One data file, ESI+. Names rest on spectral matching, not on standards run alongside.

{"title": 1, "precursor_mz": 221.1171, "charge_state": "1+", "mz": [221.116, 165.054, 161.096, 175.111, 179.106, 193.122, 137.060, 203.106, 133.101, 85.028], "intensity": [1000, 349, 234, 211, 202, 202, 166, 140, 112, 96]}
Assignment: Composition C13H17O3+; not identified further. Retention 1.6 min.
Assigned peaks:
- 221.116 = C13H17O3+ precursor
- 203.106 = C13H15O2+ loss of H2O
- 193.122 = C12H17O2+ loss of CO
- 179.106 = C11H15O2+ loss of C2H2O
- 175.111 = C12H15O+ loss of CH2O2
- 165.054 = C9H9O3+ loss of C4H8
- 161.096 = C11H13O+ loss of C2H4O2
- 137.060 = C8H9O2+ loss of C5H8O
- 133.101 = C10H13+ loss of C3H4O3
- 85.028 = C4H5O2+

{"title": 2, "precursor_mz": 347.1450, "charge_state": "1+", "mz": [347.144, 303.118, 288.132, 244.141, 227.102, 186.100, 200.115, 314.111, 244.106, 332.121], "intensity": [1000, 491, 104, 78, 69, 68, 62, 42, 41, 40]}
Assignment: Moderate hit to Porphyra-334, COC1=C(NC(C(=O)O)C(C)O)CC(O)(CO)CC1=NCC(=O)O; C14H22N2O8 as [M+H]+. The formula is firmer than the structure. Belongs to Organic acids and derivatives / Carboxylic acids and derivatives. Retention 1.0 min.
Assigned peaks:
- 347.144 = C14H23N2O8+ precursor
- 303.118 = C12H19N2O7+ loss of C2H4O
- 288.132 = C12H20N2O6+•
- 227.102 = C10H15N2O4+

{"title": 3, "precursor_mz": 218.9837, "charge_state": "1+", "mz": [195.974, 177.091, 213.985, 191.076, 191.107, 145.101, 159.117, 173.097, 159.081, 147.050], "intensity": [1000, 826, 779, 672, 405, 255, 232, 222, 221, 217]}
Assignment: No confident match or formula. Retention 0.7 min.

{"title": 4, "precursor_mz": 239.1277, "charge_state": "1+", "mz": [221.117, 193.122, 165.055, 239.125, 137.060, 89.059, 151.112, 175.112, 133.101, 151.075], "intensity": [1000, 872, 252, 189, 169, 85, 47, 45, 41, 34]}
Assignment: Composition C13H19O4+; not identified further. Retention 1.5 min.
Assigned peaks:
- 239.125 = C13H19O4+ precursor
- 221.117 = C13H17O3+ loss of H2O
- 193.122 = C12H17O2+ loss of CH2O2
- 175.112 = C12H15O+ loss of CH2O2 + H2O
- 165.055 = C9H9O3+ loss of C4H10O
- 151.112 = C10H15O+ loss of C3H4O3
- 137.060 = C8H9O2+
- 133.101 = C10H13+
- 89.059 = C4H9O2+

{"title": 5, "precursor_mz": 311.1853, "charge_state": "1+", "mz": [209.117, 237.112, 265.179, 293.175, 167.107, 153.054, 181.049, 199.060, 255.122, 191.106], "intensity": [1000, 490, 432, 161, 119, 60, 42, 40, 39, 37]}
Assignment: Composition C17H27O5+; not identified further. Retention 0.6 min.
Assigned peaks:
- 293.175 = C17H25O4+ loss of H2O
- 265.179 = C16H25O3+ loss of CH2O2
- 237.112 = C13H17O4+ loss of C4H10O
- 209.117 = C12H17O3+
- 181.049 = C9H9O4+
- 167.107 = C10H15O2+
- 153.054 = C8H9O3+

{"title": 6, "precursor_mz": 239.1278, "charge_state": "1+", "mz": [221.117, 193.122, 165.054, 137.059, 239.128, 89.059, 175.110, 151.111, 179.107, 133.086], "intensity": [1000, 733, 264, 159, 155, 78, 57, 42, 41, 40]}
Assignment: Composition C13H19O4+; not identified further. Retention 1.4 min.
Assigned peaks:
- 239.128 = C13H19O4+ precursor
- 221.117 = C13H17O3+ loss of H2O
- 193.122 = C12H17O2+ loss of CH2O2
- 179.107 = C11H15O2+ loss of C2H4O2
- 175.110 = C12H15O+ loss of CH2O2 + H2O
- 165.054 = C9H9O3+ loss of C4H10O
- 151.111 = C10H15O+ loss of C3H4O3
- 137.059 = C8H9O2+
- 89.059 = C4H9O2+

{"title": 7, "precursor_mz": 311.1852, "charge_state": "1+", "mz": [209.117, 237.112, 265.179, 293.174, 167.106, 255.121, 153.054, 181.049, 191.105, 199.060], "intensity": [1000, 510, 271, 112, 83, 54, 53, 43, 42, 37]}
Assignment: Composition C17H27O5+; not identified further. Retention 0.9 min.
Assigned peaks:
- 293.174 = C17H25O4+ loss of H2O
- 265.179 = C16H25O3+ loss of CH2O2
- 255.121 = C13H19O5+ loss of C4H8
- 237.112 = C13H17O4+ loss of C4H10O
- 209.117 = C12H17O3+
- 191.105 = C12H15O2+
- 181.049 = C9H9O4+
- 167.106 = C10H15O2+
- 153.054 = C8H9O3+

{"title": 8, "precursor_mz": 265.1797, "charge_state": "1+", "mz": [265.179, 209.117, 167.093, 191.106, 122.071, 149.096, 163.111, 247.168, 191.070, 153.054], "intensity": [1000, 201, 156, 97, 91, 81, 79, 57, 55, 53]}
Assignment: Composition C16H25O3+; not identified further. Retention 0.6 min.
Assigned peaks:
- 265.179 = C16H25O3+ precursor
- 247.168 = C16H23O2+ loss of H2O
- 209.117 = C12H17O3+ loss of C4H8
- 191.106 = C12H15O2+ loss of C4H10O
- 163.111 = C11H15O+
- 153.054 = C8H9O3+
- 149.096 = C10H13O+

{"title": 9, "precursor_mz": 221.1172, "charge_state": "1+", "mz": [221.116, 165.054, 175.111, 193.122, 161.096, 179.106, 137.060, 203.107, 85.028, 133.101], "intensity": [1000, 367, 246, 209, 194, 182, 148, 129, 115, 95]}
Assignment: Composition C13H17O3+; not identified further. Retention 1.4 min.
Assigned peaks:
- 221.116 = C13H17O3+ precursor
- 203.107 = C13H15O2+ loss of H2O
- 193.122 = C12H17O2+ loss of CO
- 179.106 = C11H15O2+ loss of C2H2O
- 175.111 = C12H15O+ loss of CH2O2
- 165.054 = C9H9O3+ loss of C4H8
- 161.096 = C11H13O+ loss of C2H4O2
- 137.060 = C8H9O2+ loss of C5H8O
- 133.101 = C10H13+ loss of C3H4O3
- 85.028 = C4H5O2+

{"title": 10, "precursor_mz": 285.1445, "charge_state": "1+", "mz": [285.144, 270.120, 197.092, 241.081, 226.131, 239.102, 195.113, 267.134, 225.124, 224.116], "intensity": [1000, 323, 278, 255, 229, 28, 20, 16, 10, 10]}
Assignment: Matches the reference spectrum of Palythene. Formula C13H20N2O5, ion [M+H]+, structure CC=CNC1=C(OC)C(=NCC(=O)O)CC(O)(CO)C1. Alternative with the same formula: CCC=NC1=C(OC)C(=NCC(=O)O)CC(O)(CO)C1. Belongs to Organic acids and derivatives / Carboxylic acids and derivatives. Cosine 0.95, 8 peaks. Retention 1.2 min.
Assigned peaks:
- 285.144 = C13H21N2O5+ precursor
- 270.120 = C12H18N2O5+•
- 267.134 = C13H19N2O4+ loss of H2O
- 241.081 = C10H13N2O5+ loss of C3H8
- 239.102 = C11H15N2O4+ loss of C2H6O
- 226.131 = C11H18N2O3+•
- 197.092 = C9H13N2O3+ loss of C4H8O2
- 195.113 = C10H15N2O2+ loss of C3H6O3

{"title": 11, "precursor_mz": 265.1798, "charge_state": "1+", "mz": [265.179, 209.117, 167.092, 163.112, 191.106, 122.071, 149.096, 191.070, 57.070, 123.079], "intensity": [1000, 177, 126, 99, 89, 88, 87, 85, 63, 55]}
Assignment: Composition C16H25O3+; not identified further. Retention 1.4 min.
Assigned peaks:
- 265.179 = C16H25O3+ precursor
- 209.117 = C12H17O3+ loss of C4H8
- 191.106 = C12H15O2+ loss of C4H10O
- 163.112 = C11H15O+
- 149.096 = C10H13O+
- 57.070 = C4H9+

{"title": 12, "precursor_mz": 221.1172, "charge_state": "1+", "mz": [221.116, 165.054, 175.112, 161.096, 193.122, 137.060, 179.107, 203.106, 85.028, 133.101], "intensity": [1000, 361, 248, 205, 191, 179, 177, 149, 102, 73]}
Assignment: Composition C13H17O3+; not identified further. Retention 1.3 min.
Assigned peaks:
- 221.116 = C13H17O3+ precursor
- 203.106 = C13H15O2+ loss of H2O
- 193.122 = C12H17O2+ loss of CO
- 179.107 = C11H15O2+ loss of C2H2O
- 175.112 = C12H15O+ loss of CH2O2
- 165.054 = C9H9O3+ loss of C4H8
- 161.096 = C11H13O+ loss of C2H4O2
- 137.060 = C8H9O2+ loss of C5H8O
- 133.101 = C10H13+ loss of C3H4O3
- 85.028 = C4H5O2+

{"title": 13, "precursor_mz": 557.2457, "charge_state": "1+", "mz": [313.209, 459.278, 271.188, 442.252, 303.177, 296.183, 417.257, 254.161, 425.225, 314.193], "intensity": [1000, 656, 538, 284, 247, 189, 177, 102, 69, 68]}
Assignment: Unknown. Retention 1.0 min.

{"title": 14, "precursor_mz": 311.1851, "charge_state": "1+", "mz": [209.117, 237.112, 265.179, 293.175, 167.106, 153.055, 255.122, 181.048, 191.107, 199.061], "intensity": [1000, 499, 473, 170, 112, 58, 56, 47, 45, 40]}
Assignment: Composition C17H27O5+; not identified further. Retention 0.6 min.
Assigned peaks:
- 293.175 = C17H25O4+ loss of H2O
- 265.179 = C16H25O3+ loss of CH2O2
- 255.122 = C13H19O5+ loss of C4H8
- 237.112 = C13H17O4+ loss of C4H10O
- 209.117 = C12H17O3+
- 191.107 = C12H15O2+
- 181.048 = C9H9O4+
- 167.106 = C10H15O2+
- 153.055 = C8H9O3+

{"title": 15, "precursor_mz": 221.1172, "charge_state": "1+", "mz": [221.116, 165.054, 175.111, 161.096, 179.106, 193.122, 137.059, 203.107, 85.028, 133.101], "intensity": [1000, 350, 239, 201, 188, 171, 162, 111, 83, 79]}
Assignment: Composition C13H17O3+; not identified further. Retention 0.9 min.
Assigned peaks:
- 221.116 = C13H17O3+ precursor
- 203.107 = C13H15O2+ loss of H2O
- 193.122 = C12H17O2+ loss of CO
- 179.106 = C11H15O2+ loss of C2H2O
- 175.111 = C12H15O+ loss of CH2O2
- 165.054 = C9H9O3+ loss of C4H8
- 161.096 = C11H13O+ loss of C2H4O2
- 137.059 = C8H9O2+ loss of C5H8O
- 133.101 = C10H13+ loss of C3H4O3
- 85.028 = C4H5O2+

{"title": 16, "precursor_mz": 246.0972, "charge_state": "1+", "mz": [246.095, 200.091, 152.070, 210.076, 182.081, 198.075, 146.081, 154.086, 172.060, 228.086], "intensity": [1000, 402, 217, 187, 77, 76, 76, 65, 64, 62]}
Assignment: Unknown. Retention 1.0 min.

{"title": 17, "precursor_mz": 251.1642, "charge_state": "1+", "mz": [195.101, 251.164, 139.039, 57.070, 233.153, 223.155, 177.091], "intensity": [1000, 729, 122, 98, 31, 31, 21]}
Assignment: Composition C15H23O3+; not identified further. Class: Benzene and substituted derivatives. Retention 1.4 min.
Assigned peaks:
- 251.164 = C15H23O3+ precursor
- 195.101 = C11H15O3+ loss of C4H8
- 139.039 = C7H7O3+
- 57.070 = C4H9+

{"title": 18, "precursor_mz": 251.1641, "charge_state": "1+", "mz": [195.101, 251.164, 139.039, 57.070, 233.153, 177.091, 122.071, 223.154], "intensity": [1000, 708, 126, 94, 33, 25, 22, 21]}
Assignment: Composition C15H23O3+; not identified further. Class: Benzene and substituted derivatives. Retention 0.6 min.
Assigned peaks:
- 251.164 = C15H23O3+ precursor
- 195.101 = C11H15O3+ loss of C4H8
- 139.039 = C7H7O3+
- 57.070 = C4H9+

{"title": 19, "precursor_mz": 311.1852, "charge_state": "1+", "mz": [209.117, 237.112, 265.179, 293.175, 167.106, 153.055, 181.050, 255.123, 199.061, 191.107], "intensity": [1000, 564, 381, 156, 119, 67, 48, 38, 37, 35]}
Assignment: Composition C17H27O5+; not identified further. Retention 1.4 min.
Assigned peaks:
- 293.175 = C17H25O4+ loss of H2O
- 265.179 = C16H25O3+ loss of CH2O2
- 237.112 = C13H17O4+ loss of C4H10O
- 209.117 = C12H17O3+
- 181.050 = C9H9O4+
- 167.106 = C10H15O2+
- 153.055 = C8H9O3+

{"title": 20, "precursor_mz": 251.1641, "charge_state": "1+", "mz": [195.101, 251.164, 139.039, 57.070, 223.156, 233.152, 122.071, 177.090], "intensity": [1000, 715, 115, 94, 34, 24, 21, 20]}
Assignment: Composition C15H23O3+; not identified further. Class: Benzene and substituted derivatives. Retention 1.5 min.
Assigned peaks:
- 251.164 = C15H23O3+ precursor
- 195.101 = C11H15O3+ loss of C4H8
- 139.039 = C7H7O3+
- 57.070 = C4H9+

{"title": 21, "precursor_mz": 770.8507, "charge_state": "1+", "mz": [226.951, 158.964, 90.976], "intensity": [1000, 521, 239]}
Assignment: No confident match or formula. Retention 0.7 min.

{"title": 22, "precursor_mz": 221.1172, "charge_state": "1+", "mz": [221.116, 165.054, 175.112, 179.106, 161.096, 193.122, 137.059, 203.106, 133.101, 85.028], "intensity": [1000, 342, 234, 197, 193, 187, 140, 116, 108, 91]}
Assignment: Composition C13H17O3+; not identified further. Retention 1.4 min.
Assigned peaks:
- 221.116 = C13H17O3+ precursor
- 203.106 = C13H15O2+ loss of H2O
- 193.122 = C12H17O2+ loss of CO
- 179.106 = C11H15O2+ loss of C2H2O
- 175.112 = C12H15O+ loss of CH2O2
- 165.054 = C9H9O3+ loss of C4H8
- 161.096 = C11H13O+ loss of C2H4O2
- 137.059 = C8H9O2+ loss of C5H8O
- 133.101 = C10H13+ loss of C3H4O3
- 85.028 = C4H5O2+

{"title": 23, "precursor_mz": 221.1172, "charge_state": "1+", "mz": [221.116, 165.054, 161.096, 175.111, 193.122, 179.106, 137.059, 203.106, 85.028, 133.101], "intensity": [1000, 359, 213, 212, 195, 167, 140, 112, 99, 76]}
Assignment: Composition C13H17O3+; not identified further. Retention 1.6 min.
Assigned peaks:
- 221.116 = C13H17O3+ precursor
- 203.106 = C13H15O2+ loss of H2O
- 193.122 = C12H17O2+ loss of CO
- 179.106 = C11H15O2+ loss of C2H2O
- 175.111 = C12H15O+ loss of CH2O2
- 165.054 = C9H9O3+ loss of C4H8
- 161.096 = C11H13O+ loss of C2H4O2
- 137.059 = C8H9O2+ loss of C5H8O
- 133.101 = C10H13+ loss of C3H4O3
- 85.028 = C4H5O2+

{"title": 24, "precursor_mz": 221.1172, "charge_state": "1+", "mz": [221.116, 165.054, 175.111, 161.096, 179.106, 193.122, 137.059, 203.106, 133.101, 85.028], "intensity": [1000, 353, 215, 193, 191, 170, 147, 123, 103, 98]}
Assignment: Composition C13H17O3+; not identified further. Retention 0.6 min.
Assigned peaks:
- 221.116 = C13H17O3+ precursor
- 203.106 = C13H15O2+ loss of H2O
- 193.122 = C12H17O2+ loss of CO
- 179.106 = C11H15O2+ loss of C2H2O
- 175.111 = C12H15O+ loss of CH2O2
- 165.054 = C9H9O3+ loss of C4H8
- 161.096 = C11H13O+ loss of C2H4O2
- 137.059 = C8H9O2+ loss of C5H8O
- 133.101 = C10H13+ loss of C3H4O3
- 85.028 = C4H5O2+

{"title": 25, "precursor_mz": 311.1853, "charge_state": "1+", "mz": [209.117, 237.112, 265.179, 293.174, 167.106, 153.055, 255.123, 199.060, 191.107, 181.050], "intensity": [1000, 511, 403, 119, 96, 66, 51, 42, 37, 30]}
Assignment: Composition C17H27O5+; not identified further. Retention 1.4 min.
Assigned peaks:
- 293.174 = C17H25O4+ loss of H2O
- 265.179 = C16H25O3+ loss of CH2O2
- 255.123 = C13H19O5+ loss of C4H8
- 237.112 = C13H17O4+ loss of C4H10O
- 209.117 = C12H17O3+
- 199.060 = C9H11O5+
- 167.106 = C10H15O2+
- 153.055 = C8H9O3+

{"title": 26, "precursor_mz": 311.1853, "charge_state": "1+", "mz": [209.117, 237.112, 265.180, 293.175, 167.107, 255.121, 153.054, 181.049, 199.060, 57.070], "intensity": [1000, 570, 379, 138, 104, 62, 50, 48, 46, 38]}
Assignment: Composition C17H27O5+; not identified further. Retention 1.2 min.
Assigned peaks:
- 293.175 = C17H25O4+ loss of H2O
- 265.180 = C16H25O3+ loss of CH2O2
- 237.112 = C13H17O4+ loss of C4H10O
- 209.117 = C12H17O3+
- 199.060 = C9H11O5+
- 181.049 = C9H9O4+
- 167.107 = C10H15O2+
- 153.054 = C8H9O3+

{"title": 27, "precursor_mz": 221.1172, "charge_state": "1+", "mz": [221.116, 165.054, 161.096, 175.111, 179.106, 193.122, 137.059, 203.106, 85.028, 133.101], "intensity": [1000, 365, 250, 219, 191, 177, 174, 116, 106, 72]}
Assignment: Composition C13H17O3+; not identified further. Retention 1.3 min.
Assigned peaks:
- 221.116 = C13H17O3+ precursor
- 203.106 = C13H15O2+ loss of H2O
- 193.122 = C12H17O2+ loss of CO
- 179.106 = C11H15O2+ loss of C2H2O
- 175.111 = C12H15O+ loss of CH2O2
- 165.054 = C9H9O3+ loss of C4H8
- 161.096 = C11H13O+ loss of C2H4O2
- 137.059 = C8H9O2+ loss of C5H8O
- 133.101 = C10H13+ loss of C3H4O3
- 85.028 = C4H5O2+

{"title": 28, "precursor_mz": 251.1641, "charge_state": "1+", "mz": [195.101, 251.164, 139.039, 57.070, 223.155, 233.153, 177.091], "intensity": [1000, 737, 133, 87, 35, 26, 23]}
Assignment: Composition C15H23O3+; not identified further. Class: Benzene and substituted derivatives. Retention 1.3 min.
Assigned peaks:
- 251.164 = C15H23O3+ precursor
- 195.101 = C11H15O3+ loss of C4H8
- 139.039 = C7H7O3+
- 57.070 = C4H9+

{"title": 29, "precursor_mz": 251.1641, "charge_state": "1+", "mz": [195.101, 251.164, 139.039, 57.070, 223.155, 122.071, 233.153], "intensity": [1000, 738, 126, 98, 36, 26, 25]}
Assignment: Composition C15H23O3+; not identified further. Class: Benzene and substituted derivatives. Retention 1.1 min.
Assigned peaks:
- 251.164 = C15H23O3+ precursor
- 195.101 = C11H15O3+ loss of C4H8
- 139.039 = C7H7O3+
- 57.070 = C4H9+

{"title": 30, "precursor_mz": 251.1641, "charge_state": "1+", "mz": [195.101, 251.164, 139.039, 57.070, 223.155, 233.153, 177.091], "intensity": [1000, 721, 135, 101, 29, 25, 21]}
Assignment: Composition C15H23O3+; not identified further. Class: Benzene and substituted derivatives. Retention 1.6 min.
Assigned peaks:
- 251.164 = C15H23O3+ precursor
- 195.101 = C11H15O3+ loss of C4H8
- 139.039 = C7H7O3+
- 57.070 = C4H9+

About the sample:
Instrument: LTQ Orbitrap Elite
Run type: blank
Study: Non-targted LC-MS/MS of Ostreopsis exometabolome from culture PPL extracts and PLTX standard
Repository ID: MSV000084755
